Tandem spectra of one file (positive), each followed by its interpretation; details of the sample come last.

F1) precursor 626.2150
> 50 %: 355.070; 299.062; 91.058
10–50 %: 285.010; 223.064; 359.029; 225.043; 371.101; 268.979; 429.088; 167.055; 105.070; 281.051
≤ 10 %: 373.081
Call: Unassigned. RT = 639 s

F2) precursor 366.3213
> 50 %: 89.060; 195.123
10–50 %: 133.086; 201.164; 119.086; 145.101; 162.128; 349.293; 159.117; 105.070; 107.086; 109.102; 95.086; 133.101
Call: Composition C19H44NO5+; not identified further. Class: Organooxygen compounds. RT = 639 s.
Assigned peaks: 201.164 C15H21+; 195.123 C8H19O5+; 162.128 C11H16N+; 159.117 C12H15+; 119.086 C9H11+; 109.102 C8H13+; 107.086 C8H11+; 105.070 C8H9+; 95.086 C7H11+

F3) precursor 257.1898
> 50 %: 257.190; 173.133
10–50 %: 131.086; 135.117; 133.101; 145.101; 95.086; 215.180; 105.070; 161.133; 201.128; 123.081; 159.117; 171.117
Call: Composition C18H25O+; not identified further. RT = 640 s.
Assigned peaks: 257.190 precursor; 215.180 C16H23+ (loss of C2H2O); 201.128 C14H17O+ (loss of C4H8); 173.133 C13H17+ (loss of C5H8O); 171.117 C13H15+ (loss of C5H10O); 161.133 C12H17+ (loss of C6H8O); 159.117 C12H15+ (loss of C6H10O); 135.117 C10H15+; 131.086 C10H11+; 123.081 C8H11O+; 105.070 C8H9+; 95.086 C7H11+

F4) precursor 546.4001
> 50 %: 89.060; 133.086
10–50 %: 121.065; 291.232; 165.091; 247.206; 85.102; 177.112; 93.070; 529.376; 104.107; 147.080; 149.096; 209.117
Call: Composition C29H56NO8+; not identified further. RT = 641 s.
Assigned peaks: 529.376 C29H53O8+ (loss of NH3); 247.206 C17H27O+; 209.117 C12H17O3+; 165.091 C10H13O2+; 149.096 C10H13O+; 147.080 C10H11O+; 121.065 C8H9O+; 93.070 C7H9+; 85.102 C6H13+

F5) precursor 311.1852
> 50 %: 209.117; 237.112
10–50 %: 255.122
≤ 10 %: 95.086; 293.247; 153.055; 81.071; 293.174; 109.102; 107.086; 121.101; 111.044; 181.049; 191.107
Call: Tentative composition C17H27O5+. RT = 641 s.
Assigned peaks: 237.112 C13H17O4+ (loss of C4H10O); 209.117 C12H17O3+; 191.107 C12H15O2+; 181.049 C9H9O4+; 153.055 C8H9O3+; 111.044 C6H7O2+; 109.102 C8H13+; 107.086 C8H11+; 95.086 C7H11+; 81.071 C6H9+

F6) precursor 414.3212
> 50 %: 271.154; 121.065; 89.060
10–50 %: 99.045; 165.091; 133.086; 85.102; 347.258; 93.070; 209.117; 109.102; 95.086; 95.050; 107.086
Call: Composition C23H44NO5+; not identified further. RT = 643 s.
Assigned peaks: 347.258 C22H35O3+ (loss of CH9NO2); 271.154 C14H23O5+; 165.091 C10H13O2+; 121.065 C8H9O+; 109.102 C8H13+; 107.086 C8H11+; 99.045 C5H7O2+; 95.086 C7H11+; 95.050 C6H7O+; 93.070 C7H9+; 85.102 C6H13+

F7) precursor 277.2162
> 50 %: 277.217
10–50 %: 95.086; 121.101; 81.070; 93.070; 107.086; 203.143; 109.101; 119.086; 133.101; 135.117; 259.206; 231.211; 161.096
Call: Composition C18H29O2+; not identified further. RT = 644 s.
Assigned peaks: 277.217 precursor; 259.206 C18H27O+ (loss of H2O); 231.211 C17H27+ (loss of CH2O2); 203.143 C14H19O+ (loss of C4H10O); 161.096 C11H13O+; 135.117 C10H15+; 119.086 C9H11+; 109.101 C8H13+; 107.086 C8H11+; 95.086 C7H11+; 93.070 C7H9+; 81.070 C6H9+

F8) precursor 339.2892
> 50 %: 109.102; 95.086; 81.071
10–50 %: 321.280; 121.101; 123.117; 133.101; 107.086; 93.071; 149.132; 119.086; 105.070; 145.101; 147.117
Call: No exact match. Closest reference: FA 20:2 ([M+H]+ 309.2788), shifted by +30.0106 (+CH2O). 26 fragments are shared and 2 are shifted. Likely C21H38O3, observed as [M+H]+. The formula is firmer than the structure. RT = 646 s.
Assigned peaks: 321.280 C21H37O2+ (loss of H2O); 149.132 C11H17+; 147.117 C11H15+; 123.117 C9H15+; 119.086 C9H11+; 109.102 C8H13+; 107.086 C8H11+; 105.070 C8H9+; 95.086 C7H11+; 93.071 C7H9+; 81.071 C6H9+

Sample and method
Source given for the study: environmental samples
Mass spectrometer: Q Exactive
Preparation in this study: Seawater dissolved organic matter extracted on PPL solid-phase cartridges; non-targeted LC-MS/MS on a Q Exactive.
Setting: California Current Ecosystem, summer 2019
Extract: PPL solid-phase extraction
Material: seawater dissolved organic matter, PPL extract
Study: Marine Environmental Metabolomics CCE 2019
